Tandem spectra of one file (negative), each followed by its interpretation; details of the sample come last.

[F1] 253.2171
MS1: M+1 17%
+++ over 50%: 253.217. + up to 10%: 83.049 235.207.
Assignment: Ion formula C16H29O2-; adduct and structure open. Confidence 0.93. tR 130 s. Energy setting: 40.
Peak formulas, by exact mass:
- 235.207 C16H27O- (H2O lost)
- 253.217 precursor

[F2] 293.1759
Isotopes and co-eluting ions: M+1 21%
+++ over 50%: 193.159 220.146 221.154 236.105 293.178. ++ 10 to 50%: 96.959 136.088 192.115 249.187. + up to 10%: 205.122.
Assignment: No confident match or formula. tR 135 s. Energy setting: 40.

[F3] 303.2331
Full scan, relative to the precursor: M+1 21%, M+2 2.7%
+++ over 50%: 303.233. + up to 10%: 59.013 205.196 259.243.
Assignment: Ion C20H31O2-, likely [M-H]- of C20H32O2; structure open. Class: Fatty Acyls. Confidence 0.97. tR 138 s. Energy setting: 40.
Peak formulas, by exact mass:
- 205.196 C15H25- (C5H6O2 lost)
- 259.243 C19H31- (CO2 lost)
- 303.233 precursor

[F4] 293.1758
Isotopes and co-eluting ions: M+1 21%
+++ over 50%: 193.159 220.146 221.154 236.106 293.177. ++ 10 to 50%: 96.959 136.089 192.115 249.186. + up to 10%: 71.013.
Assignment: Precursor ion composition C17H25O4-; no structure assigned. tR 152 s. Energy setting: 40.
Peak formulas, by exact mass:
- 136.089 C9H12O-•
- 192.115 C12H16O2-•
- 193.159 C13H21O-
- 220.146 C14H20O2-•
- 221.154 C14H21O2- (C3H4O2 lost)
- 236.106 C13H16O4-•
- 249.186 C16H25O2- (CO2 lost)
- 293.177 precursor

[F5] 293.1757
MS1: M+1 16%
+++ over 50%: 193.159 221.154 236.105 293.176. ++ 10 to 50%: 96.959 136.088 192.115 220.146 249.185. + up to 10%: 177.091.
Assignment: Formula only (level 4): ion C17H25O4-; adduct uncertain. tR 168 s. Energy setting: 40.
Peak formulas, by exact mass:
- 136.088 C9H12O-•
- 177.091 C11H13O2-
- 192.115 C12H16O2-•
- 193.159 C13H21O-
- 220.146 C14H20O2-•
- 221.154 C14H21O2- (C3H4O2 lost)
- 236.105 C13H16O4-•
- 249.185 C16H25O2- (CO2 lost)
- 293.176 precursor

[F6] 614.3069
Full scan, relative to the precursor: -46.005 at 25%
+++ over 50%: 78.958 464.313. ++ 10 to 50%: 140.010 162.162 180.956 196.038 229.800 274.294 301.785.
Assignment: Unknown. tR 174 s. Energy setting: 40.

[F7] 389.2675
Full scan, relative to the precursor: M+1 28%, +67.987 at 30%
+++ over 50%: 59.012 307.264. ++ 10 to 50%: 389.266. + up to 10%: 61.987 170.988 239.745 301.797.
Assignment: Unknown. tR 194 s. Energy setting: 40.

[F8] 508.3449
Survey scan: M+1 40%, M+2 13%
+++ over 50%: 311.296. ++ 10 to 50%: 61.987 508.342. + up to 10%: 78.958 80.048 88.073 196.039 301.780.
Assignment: No confident match or formula. tR 198 s. Energy setting: 40.

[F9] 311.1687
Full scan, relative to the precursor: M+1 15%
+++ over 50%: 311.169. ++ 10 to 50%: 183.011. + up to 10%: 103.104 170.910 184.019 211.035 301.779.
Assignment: Ion C17H27O3S-, likely [M-H]- of C17H28O3S; structure open. Class: Benzene and substituted derivatives. Confidence 0.95. tR 199 s. Energy setting: 40.
Ranked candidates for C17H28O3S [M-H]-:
- 4-undecan-3-ylbenzenesulfonic acid, CCCCCCCCC(CC)c1ccc(S(=O)(=O)O)cc1, p=13%
- 4-undecan-6-ylbenzenesulfonic acid, CCCCCC(CCCCC)c1ccc(S(=O)(=O)O)cc1, p=11%
- C11-LAS, CCCCCCC(CCCC)c1ccc(S(=O)(=O)O)cc1, p=7%
- 4-undecan-2-ylbenzenesulfonic acid, CCCCCCCCCC(C)c1ccc(S(=O)(=O)O)cc1, p=7%
- something else, p=62%
Peak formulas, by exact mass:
- 183.011 C8H7O3S-
- 184.019 C8H8O3S-•
- 311.169 precursor

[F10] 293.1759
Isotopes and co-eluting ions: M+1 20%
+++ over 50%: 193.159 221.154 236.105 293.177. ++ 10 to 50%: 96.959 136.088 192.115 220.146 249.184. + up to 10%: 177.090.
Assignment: The ion is best explained as C17H25O4-. tR 203 s. Energy setting: 40.
Peak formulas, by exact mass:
- 136.088 C9H12O-•
- 192.115 C12H16O2-•
- 193.159 C13H21O-
- 220.146 C14H20O2-•
- 221.154 C14H21O2- (C3H4O2 lost)
- 236.105 C13H16O4-•
- 293.177 precursor

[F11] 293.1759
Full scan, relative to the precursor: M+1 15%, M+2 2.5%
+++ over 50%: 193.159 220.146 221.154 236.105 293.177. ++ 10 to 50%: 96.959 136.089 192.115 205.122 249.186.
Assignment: Precursor ion composition C17H25O4-; no structure assigned. tR 207 s. Energy setting: 40.
Peak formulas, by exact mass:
- 136.089 C9H12O-•
- 192.115 C12H16O2-•
- 193.159 C13H21O-
- 205.122 C13H17O2- (C4H8O2 lost)
- 220.146 C14H20O2-•
- 221.154 C14H21O2- (C3H4O2 lost)
- 236.105 C13H16O4-•
- 249.186 C16H25O2- (CO2 lost)
- 293.177 precursor

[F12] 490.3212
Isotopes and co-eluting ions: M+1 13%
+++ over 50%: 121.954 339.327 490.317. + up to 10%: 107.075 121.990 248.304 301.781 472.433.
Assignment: No confident match or formula. tR 210 s. Energy setting: 40.

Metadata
Organism or sample type: Homo sapiens; Rickettsia parkeri
Mass spectrometer: Thermo Q Exactive HF hybrid Orbitrap
Strain: A549
Treatment: Rickettsia parkeri infection
Material: A549 cells
Time: 4 days
Project: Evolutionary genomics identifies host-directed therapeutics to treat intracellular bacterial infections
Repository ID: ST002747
